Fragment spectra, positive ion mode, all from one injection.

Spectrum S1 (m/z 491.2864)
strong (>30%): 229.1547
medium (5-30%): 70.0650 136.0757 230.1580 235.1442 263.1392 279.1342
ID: C25H39N4O6+; most likely C25H38N4O6 as [M+H]+. No structure assigned. Confidence 0.99. It comes off at 3.4 min.
Chance of each structure for C25H38N4O6 [M+H]+: tyrosyl-l-valyl-l-prolyl-l-leucine, CC(C)CC(NC(=O)C1CCCN1C(=O)C(NC(=O)C(N)Cc1ccc(O)cc1)C(C)C)C(=O)O: 0.14 | CCC(C)C(NC(=O)C1CCCN1C(=O)C(NC(=O)C(N)Cc1ccc(O)cc1)C(C)C)C(=O)O (in silico): 0.04 | none of these: 0.82
Assigned peaks: m/z 279.1342 C14H19N2O4+ | m/z 263.1392 C14H19N2O3+ | m/z 235.1442 C13H19N2O2+ | m/z 229.1547 C11H21N2O3+ | m/z 136.0757 C8H10NO+ | m/z 70.0650 C4H8N+

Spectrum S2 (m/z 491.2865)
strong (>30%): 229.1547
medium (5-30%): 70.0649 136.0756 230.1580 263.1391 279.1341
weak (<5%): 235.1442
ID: C25H39N4O6+; most likely C25H38N4O6 as [M+H]+. No structure assigned. Confidence 0.99. It comes off at 3.4 min.
Chance of each structure for C25H38N4O6 [M+H]+: tyrosyl-l-valyl-l-prolyl-l-leucine, CC(C)CC(NC(=O)C1CCCN1C(=O)C(NC(=O)C(N)Cc1ccc(O)cc1)C(C)C)C(=O)O: 0.14 | CCC(C)C(NC(=O)C1CCCN1C(=O)C(NC(=O)C(N)Cc1ccc(O)cc1)C(C)C)C(=O)O (in silico): 0.04 | none of these: 0.82
Assigned peaks: m/z 279.1341 C14H19N2O4+ | m/z 263.1391 C14H19N2O3+ | m/z 235.1442 C13H19N2O2+ | m/z 229.1547 C11H21N2O3+ | m/z 136.0756 C8H10NO+ | m/z 70.0649 C4H8N+

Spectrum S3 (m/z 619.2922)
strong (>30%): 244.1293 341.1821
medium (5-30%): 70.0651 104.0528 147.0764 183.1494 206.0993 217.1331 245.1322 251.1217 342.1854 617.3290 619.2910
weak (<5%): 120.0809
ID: C29H43N6O7S+; most likely C29H42N6O7S as [M+H]+. No structure assigned. Likely class: Polypeptides. Confidence 0.97. It comes off at 3.4 min.
Chance of each structure for C29H42N6O7S [M+H]+: CSCCC(N)C(=O)NC(Cc1ccccc1)C(=O)N1CCCC1C(=O)N1CCCC1C(=O)NC(CCC(N)=O)C(=O)O (in silico): 0.18 | CSCCC(NC(=O)C(N)Cc1ccccc1)C(=O)N1CCCC1C(=O)N1CCCC1C(=O)NC(CCC(N)=O)C(=O)O (in silico): 0.03 | none of these: 0.79
Assigned peaks: m/z 619.2910 C29H43N6O7S+ (precursor) | m/z 341.1821 C15H25N4O5+ | m/z 251.1217 C13H19N2OS+ | m/z 244.1293 C10H18N3O4+ | m/z 217.1331 C13H17N2O+ | m/z 206.0993 C12H16NS+ | m/z 147.0764 C5H11N2O3+ | m/z 104.0528 C4H10NS+ | m/z 70.0651 C4H8N+

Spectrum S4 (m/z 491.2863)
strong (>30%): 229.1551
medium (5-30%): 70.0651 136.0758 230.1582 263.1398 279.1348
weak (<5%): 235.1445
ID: C25H39N4O6+; most likely C25H38N4O6 as [M+H]+. No structure assigned. Confidence 0.99. It comes off at 3.4 min.
Chance of each structure for C25H38N4O6 [M+H]+: tyrosyl-l-valyl-l-prolyl-l-leucine, CC(C)CC(NC(=O)C1CCCN1C(=O)C(NC(=O)C(N)Cc1ccc(O)cc1)C(C)C)C(=O)O: 0.14 | CCC(C)C(NC(=O)C1CCCN1C(=O)C(NC(=O)C(N)Cc1ccc(O)cc1)C(C)C)C(=O)O (in silico): 0.04 | none of these: 0.82
Assigned peaks: m/z 279.1348 C14H19N2O4+ | m/z 263.1398 C14H19N2O3+ | m/z 235.1445 C13H19N2O2+ | m/z 229.1551 C11H21N2O3+ | m/z 136.0758 C8H10NO+ | m/z 70.0651 C4H8N+

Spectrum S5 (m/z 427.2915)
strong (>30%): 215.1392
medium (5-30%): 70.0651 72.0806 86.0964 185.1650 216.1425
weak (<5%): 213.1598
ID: C21H39N4O5+; most likely C21H38N4O5 as [M+H]+. No structure assigned. Confidence 0.99. It comes off at 3.4 min.
Chance of each structure for C21H38N4O5 [M+H]+: CC(C)CC(NC(=O)C(N)C(C)C)C(=O)N1CCCC1C(=O)NC(C(=O)O)C(C)C: 0.15 | CCC(C)C(NC(=O)C(N)C(C)C)C(=O)N1CCCC1C(=O)NC(C(=O)O)C(C)C (in silico): 0.07 | none of these: 0.78
Assigned peaks: m/z 215.1392 C10H19N2O3+ | m/z 213.1598 C11H21N2O2+ | m/z 185.1650 C10H21N2O+ | m/z 86.0964 C5H12N+ | m/z 72.0806 C4H10N+ | m/z 70.0651 C4H8N+

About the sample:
Acquired on: impact
This injection: run type: blank
Data set: Burkholderia trimethoprim LB
Accession: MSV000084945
